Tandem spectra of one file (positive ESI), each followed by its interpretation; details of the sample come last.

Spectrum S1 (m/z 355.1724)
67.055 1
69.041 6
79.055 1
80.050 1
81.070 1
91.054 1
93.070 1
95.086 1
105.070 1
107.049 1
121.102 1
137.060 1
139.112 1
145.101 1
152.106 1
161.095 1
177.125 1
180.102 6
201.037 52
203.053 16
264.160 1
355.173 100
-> Likely formula C16H28O7 ([M+Na]+, ion C16H28NaO7+). Estimated probability 0.92. Collision energy 27.5.
Peaks:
  201.037 C6H10NaO6+
  203.053 C6H12NaO6+
  355.173 precursor

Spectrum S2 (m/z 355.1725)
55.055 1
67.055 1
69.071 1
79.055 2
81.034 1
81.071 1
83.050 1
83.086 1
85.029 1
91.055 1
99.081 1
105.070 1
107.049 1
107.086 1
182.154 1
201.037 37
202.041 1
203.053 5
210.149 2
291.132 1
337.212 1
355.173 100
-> Likely formula C16H28O7 ([M+Na]+, ion C16H28NaO7+). Estimated probability 0.91. Collision energy 27.5.
Peaks:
  79.055 C6H7+
  91.055 C7H7+
  201.037 C6H10NaO6+
  203.053 C6H12NaO6+
  355.173 precursor

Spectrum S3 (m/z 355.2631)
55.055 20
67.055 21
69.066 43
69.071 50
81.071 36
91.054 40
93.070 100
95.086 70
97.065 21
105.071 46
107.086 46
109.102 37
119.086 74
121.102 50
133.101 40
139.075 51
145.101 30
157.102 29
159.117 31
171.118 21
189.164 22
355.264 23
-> Composition C24H35O2+; not identified further. Likely class: Steroids and steroid derivatives. Estimated probability 0.99. Collision energy 27.5.
Peaks:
  55.055 C4H7+
  67.055 C5H7+
  69.071 C5H9+
  81.071 C6H9+
  91.054 C7H7+
  93.070 C7H9+
  95.086 C7H11+
  97.065 C6H9O+
  105.071 C8H9+
  107.086 C8H11+
  109.102 C8H13+
  119.086 C9H11+
  121.102 C9H13+
  133.101 C10H13+
  139.075 C8H11O2+
  145.101 C11H13+
  157.102 C12H13+
  159.117 C12H15+
  171.118 C13H15+
  189.164 C14H21+
  355.264 precursor

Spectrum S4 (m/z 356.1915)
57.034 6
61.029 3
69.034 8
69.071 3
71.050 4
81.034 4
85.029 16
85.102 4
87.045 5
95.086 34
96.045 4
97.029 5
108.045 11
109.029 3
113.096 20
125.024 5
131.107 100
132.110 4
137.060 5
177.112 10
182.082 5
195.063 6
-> Likely formula C14H26O9 ([M+NH4]+, ion C14H30NO9+). Estimated probability 0.93. Collision energy 27.5.
Peaks:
  57.034 C3H5O+
  69.034 C4H5O+
  85.029 C4H5O2+
  87.045 C4H7O2+
  95.086 C7H11+
  97.029 C5H5O2+
  113.096 C7H13O+
  125.024 C6H5O3+
  131.107 C7H15O2+
  137.060 C8H9O2+
  177.112 C8H17O4+
  182.082 C9H12NO3+

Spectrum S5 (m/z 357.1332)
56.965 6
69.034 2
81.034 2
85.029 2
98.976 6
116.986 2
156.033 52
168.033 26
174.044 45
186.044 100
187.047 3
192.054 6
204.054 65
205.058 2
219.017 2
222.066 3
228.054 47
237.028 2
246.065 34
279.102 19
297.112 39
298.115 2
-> Unassigned. Collision energy 27.5.

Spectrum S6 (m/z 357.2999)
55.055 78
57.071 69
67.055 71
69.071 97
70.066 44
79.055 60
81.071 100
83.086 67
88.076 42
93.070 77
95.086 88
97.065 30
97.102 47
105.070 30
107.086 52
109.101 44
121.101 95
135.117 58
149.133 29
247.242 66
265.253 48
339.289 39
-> [M+H]+ of MG 18:1, C21H40O4; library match, given at the level the spectrum supports. Compound class: monoacylglycerol. Collision energy 27.5.
Peaks:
  55.055 C4H7+
  57.071 C4H9+
  67.055 C5H7+
  69.071 C5H9+
  79.055 C6H7+
  81.071 C6H9+
  83.086 C6H11+
  93.070 C7H9+
  95.086 C7H11+
  97.065 C6H9O+
  97.102 C7H13+
  107.086 C8H11+
  109.101 C8H13+
  121.101 C9H13+
  135.117 C10H15+
  149.133 C11H17+
  247.242 C18H31+
  265.253 C18H33O+ (loss of C3H8O3)
  339.289 C21H39O3+ (loss of H2O)

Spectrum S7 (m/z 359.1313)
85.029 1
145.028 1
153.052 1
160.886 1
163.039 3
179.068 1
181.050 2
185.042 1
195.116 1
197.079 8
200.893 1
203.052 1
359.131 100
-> Likely formula C14H24O9 ([M+Na]+, ion C14H24NaO9+). Estimated probability 0.99. Collision energy 27.5.
Peaks:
  85.029 C4H5O2+
  163.039 C9H7O3+
  179.068 C8H12NaO3+
  181.050 C9H9O4+
  185.042 C6H10NaO5+
  197.079 C8H14NaO4+
  203.052 C6H12NaO6+
  359.131 precursor

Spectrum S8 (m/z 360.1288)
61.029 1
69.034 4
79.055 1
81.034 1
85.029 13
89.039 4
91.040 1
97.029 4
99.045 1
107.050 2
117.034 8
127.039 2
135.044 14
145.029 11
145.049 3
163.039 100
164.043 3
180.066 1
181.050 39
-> [M+NH4]+ of C15H18O9: Glucocaffeic acid, O=C(O)C=Cc1ccc(OC2OC(CO)C(O)C(O)C2O)c(O)c1, or an isomer much like it. Likely class: Organooxygen compounds. Estimated probability 0.92. Collision energy 27.5.
Peaks:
  69.034 C4H5O+
  85.029 C4H5O2+
  117.034 C8H5O+
  135.044 C8H7O2+
  145.029 C9H5O2+
  163.039 C9H7O3+
  181.050 C9H9O4+
Candidates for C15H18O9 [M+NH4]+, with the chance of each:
  0.22 Glucocaffeic acid, O=C(O)C=Cc1ccc(OC2OC(CO)C(O)C(O)C2O)c(O)c1
  0.21 Caffeic acid 3-glucoside, O=C(O)C=Cc1ccc(O)c(OC2OC(CO)C(O)C(O)C2O)c1
  0.11 Caffeic acid hexoside, O=C(C=Cc1ccc(O)c(O)c1)OC1OC(CO)C(O)C(O)C1O
  0.46 not listed

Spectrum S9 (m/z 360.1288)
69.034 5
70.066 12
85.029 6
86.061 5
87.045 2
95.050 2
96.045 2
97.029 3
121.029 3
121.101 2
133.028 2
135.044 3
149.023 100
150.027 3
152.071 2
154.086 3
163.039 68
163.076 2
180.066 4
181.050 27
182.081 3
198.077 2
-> Composition C15H22NO9+; not identified further. Estimated probability 1.00. Collision energy 27.5.
Peaks:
  69.034 C4H5O+
  85.029 C4H5O2+
  149.023 C8H5O3+
  163.039 C9H7O3+
  180.066 C9H10NO3+
  181.050 C9H9O4+

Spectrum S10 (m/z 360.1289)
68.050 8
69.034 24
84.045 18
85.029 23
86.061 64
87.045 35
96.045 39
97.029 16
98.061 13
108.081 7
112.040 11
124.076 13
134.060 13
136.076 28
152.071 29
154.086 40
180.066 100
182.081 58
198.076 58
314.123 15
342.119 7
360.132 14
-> Likely formula C15H21NO9 ([M+H]+, ion C15H22NO9+). Estimated probability 0.84. Collision energy 27.5.
Peaks:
  68.050 C4H6N+
  69.034 C4H5O+
  84.045 C4H6NO+
  85.029 C4H5O2+
  86.061 C4H8NO+
  87.045 C4H7O2+
  96.045 C5H6NO+
  97.029 C5H5O2+
  98.061 C5H8NO+
  108.081 C7H10N+
  112.040 C5H6NO2+
  124.076 C7H10NO+
  134.060 C8H8NO+
  136.076 C8H10NO+
  152.071 C8H10NO2+
  154.086 C8H12NO2+
  180.066 C9H10NO3+
  182.081 C9H12NO3+
  198.076 C9H12NO4+
  342.119 C15H20NO8+ (loss of H2O)
  360.132 precursor

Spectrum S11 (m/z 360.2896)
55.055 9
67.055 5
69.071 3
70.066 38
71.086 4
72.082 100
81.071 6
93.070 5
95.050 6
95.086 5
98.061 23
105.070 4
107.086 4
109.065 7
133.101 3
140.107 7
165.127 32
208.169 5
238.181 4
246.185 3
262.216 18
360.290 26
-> Composition C23H38NO2+; not identified further. Estimated probability 0.99. Collision energy 27.5.
Peaks:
  55.055 C4H7+
  67.055 C5H7+
  70.066 C4H8N+
  72.082 C4H10N+
  81.071 C6H9+
  93.070 C7H9+
  95.050 C6H7O+
  95.086 C7H11+
  98.061 C5H8NO+
  107.086 C8H11+
  109.065 C7H9O+
  140.107 C8H14NO+
  165.127 C11H17O+
  208.169 C13H22NO+
  238.181 C14H24NO2+
  262.216 C17H28NO+ (loss of C6H10O)
  360.290 precursor

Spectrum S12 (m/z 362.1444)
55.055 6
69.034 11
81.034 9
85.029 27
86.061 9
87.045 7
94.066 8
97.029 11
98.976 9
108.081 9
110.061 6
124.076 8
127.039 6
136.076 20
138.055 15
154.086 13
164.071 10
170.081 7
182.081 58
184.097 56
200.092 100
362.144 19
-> Composition C15H24NO9+; not identified further. Estimated probability 0.97. Collision energy 27.5.
Peaks:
  55.055 C4H7+
  69.034 C4H5O+
  81.034 C5H5O+
  85.029 C4H5O2+
  86.061 C4H8NO+
  87.045 C4H7O2+
  94.066 C6H8N+
  97.029 C5H5O2+
  108.081 C7H10N+
  110.061 C6H8NO+
  124.076 C7H10NO+
  127.039 C6H7O3+
  136.076 C8H10NO+
  138.055 C7H8NO2+
  154.086 C8H12NO2+
  164.071 C9H10NO2+
  170.081 C8H12NO3+
  182.081 C9H12NO3+
  184.097 C9H14NO3+
  200.092 C9H14NO4+
  362.144 precursor

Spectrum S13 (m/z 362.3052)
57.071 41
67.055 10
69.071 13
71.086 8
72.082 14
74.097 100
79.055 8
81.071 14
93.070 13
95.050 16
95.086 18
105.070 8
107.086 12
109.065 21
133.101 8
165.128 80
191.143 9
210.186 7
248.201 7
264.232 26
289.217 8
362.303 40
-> Composition C23H40NO2+; not identified further. Estimated probability 0.98. Collision energy 27.5.
Peaks:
  57.071 C4H9+
  67.055 C5H7+
  69.071 C5H9+
  71.086 C5H11+
  72.082 C4H10N+
  74.097 C4H12N+
  79.055 C6H7+
  81.071 C6H9+
  93.070 C7H9+
  95.050 C6H7O+
  95.086 C7H11+
  105.070 C8H9+
  107.086 C8H11+
  109.065 C7H9O+
  133.101 C10H13+
  165.128 C11H17O+
  191.143 C13H19O+
  210.186 C13H24NO+
  248.201 C16H26NO+
  264.232 C17H30NO+ (loss of C6H10O)
  289.217 C19H29O2+ (loss of C4H11N)
  362.303 precursor

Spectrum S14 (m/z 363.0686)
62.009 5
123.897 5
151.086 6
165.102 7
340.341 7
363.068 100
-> No annotation. Collision energy 27.5.

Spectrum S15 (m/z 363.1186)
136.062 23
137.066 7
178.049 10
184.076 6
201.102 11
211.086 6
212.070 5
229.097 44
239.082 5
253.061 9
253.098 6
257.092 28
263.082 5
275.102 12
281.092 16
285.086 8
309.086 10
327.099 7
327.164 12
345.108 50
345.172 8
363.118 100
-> Likely formula C17H18N2O7 ([M+H]+, ion C17H19N2O7+). Estimated probability 0.91. Collision energy 27.5.
Peaks:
  178.049 C9H8NO3+
  184.076 C12H10NO+
  201.102 C12H13N2O+
  212.070 C13H10NO2+
  229.097 C13H13N2O2+
  239.082 C14H11N2O2+
  253.061 C14H9N2O3+
  253.098 C15H13N2O2+
  257.092 C14H13N2O3+
  263.082 C16H11N2O2+
  309.086 C14H15NO7+•
  327.099 C17H15N2O5+ (loss of 2 H2O)
  345.108 C17H17N2O6+ (loss of H2O)
  363.118 precursor

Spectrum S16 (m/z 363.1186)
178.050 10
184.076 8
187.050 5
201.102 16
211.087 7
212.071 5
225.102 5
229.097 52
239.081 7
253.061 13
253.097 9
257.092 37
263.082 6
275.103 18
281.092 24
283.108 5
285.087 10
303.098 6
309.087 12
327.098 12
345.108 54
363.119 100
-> Likely formula C17H18N2O7 ([M+H]+, ion C17H19N2O7+). Estimated probability 0.94. Collision energy 27.5.
Peaks:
  178.050 C9H8NO3+
  184.076 C12H10NO+
  187.050 C10H7N2O2+
  201.102 C12H13N2O+
  211.087 C13H11N2O+
  212.071 C13H10NO2+
  225.102 C14H13N2O+
  229.097 C13H13N2O2+
  239.081 C14H11N2O2+
  253.061 C14H9N2O3+
  253.097 C15H13N2O2+
  257.092 C14H13N2O3+
  263.082 C16H11N2O2+
  275.103 C14H15N2O4+ (loss of C3H4O3)
  281.092 C16H13N2O3+ (loss of CH6O4)
  283.108 C16H15N2O3+ (loss of CH4O4)
  285.087 C15H13N2O4+ (loss of C2H6O3)
  303.098 C15H15N2O5+ (loss of C2H4O2)
  309.087 C17H13N2O4+ (loss of 3 H2O)
  327.098 C17H15N2O5+ (loss of 2 H2O)
  345.108 C17H17N2O6+ (loss of H2O)
  363.119 precursor

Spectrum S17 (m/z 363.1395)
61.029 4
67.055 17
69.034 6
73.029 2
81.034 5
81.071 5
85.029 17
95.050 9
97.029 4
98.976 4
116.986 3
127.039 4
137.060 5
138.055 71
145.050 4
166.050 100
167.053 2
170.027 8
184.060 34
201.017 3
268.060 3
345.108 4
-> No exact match. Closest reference: HMBOA + O-Hex, COc1ccc2c(c1)OC(OC1OC(CO)C(O)C(O)C1O)C(=O)N2 ([M+NH4]+ 375.1398), shifted by -12.0000 (-C). Ion C14H23N2O9+, neutral C14H19NO9. Treat the relationship as a lead only. Collision energy 27.5.
Peaks:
  61.029 C2H5O2+
  69.034 C4H5O+
  73.029 C3H5O2+
  81.034 C5H5O+
  85.029 C4H5O2+
  95.050 C6H7O+
  138.055 C7H8NO2+
  145.050 C6H9O4+
  166.050 C8H8NO3+
  184.060 C8H10NO4+

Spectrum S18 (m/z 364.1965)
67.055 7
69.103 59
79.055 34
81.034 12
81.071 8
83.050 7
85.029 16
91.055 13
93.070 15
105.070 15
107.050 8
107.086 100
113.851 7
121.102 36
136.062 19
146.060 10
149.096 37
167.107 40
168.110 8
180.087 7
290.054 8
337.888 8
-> Likely formula C16H26O8 ([M+NH4]+, ion C16H30NO8+). Estimated probability 0.99. Collision energy 27.5.
Peaks:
  67.055 C5H7+
  79.055 C6H7+
  81.034 C5H5O+
  81.071 C6H9+
  83.050 C5H7O+
  85.029 C4H5O2+
  91.055 C7H7+
  93.070 C7H9+
  105.070 C8H9+
  107.050 C7H7O+
  107.086 C8H11+
  121.102 C9H13+
  149.096 C10H13O+
  167.107 C10H15O2+
  180.087 C6H14NO5+

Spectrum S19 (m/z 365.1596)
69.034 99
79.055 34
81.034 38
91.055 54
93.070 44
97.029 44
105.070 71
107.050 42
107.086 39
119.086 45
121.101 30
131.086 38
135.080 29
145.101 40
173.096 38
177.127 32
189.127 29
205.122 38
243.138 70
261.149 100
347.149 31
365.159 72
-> Composition C19H25O7+; not identified further. Estimated probability 1.00. Collision energy 27.5.
Peaks:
  69.034 C4H5O+
  79.055 C6H7+
  81.034 C5H5O+
  91.055 C7H7+
  93.070 C7H9+
  97.029 C5H5O2+
  105.070 C8H9+
  107.050 C7H7O+
  107.086 C8H11+
  119.086 C9H11+
  121.101 C9H13+
  131.086 C10H11+
  135.080 C9H11O+
  145.101 C11H13+
  173.096 C12H13O+
  177.127 C12H17O+
  189.127 C13H17O+
  205.122 C13H17O2+
  243.138 C16H19O2+
  261.149 C16H21O3+
  347.149 C19H23O6+ (loss of H2O)
  365.159 precursor

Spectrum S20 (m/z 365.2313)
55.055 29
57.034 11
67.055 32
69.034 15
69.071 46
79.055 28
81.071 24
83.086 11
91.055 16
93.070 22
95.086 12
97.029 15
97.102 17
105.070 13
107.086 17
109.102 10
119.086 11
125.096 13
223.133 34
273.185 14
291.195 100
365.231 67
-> Composition C21H33O5+; not identified further. Estimated probability 0.99. Collision energy 27.5.
Peaks:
  55.055 C4H7+
  57.034 C3H5O+
  67.055 C5H7+
  69.034 C4H5O+
  69.071 C5H9+
  79.055 C6H7+
  81.071 C6H9+
  83.086 C6H11+
  91.055 C7H7+
  93.070 C7H9+
  95.086 C7H11+
  97.029 C5H5O2+
  97.102 C7H13+
  105.070 C8H9+
  107.086 C8H11+
  109.102 C8H13+
  119.086 C9H11+
  125.096 C8H13O+
  223.133 C13H19O3+
  291.195 C18H27O3+ (loss of C3H6O2)
  365.231 precursor

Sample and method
Organism listed for the study: Lygodium japonicum
MS platform: Q Exactive
Dataset: Reference metabolome of Lygodium japonicum, several tissues, redundant spectra removed
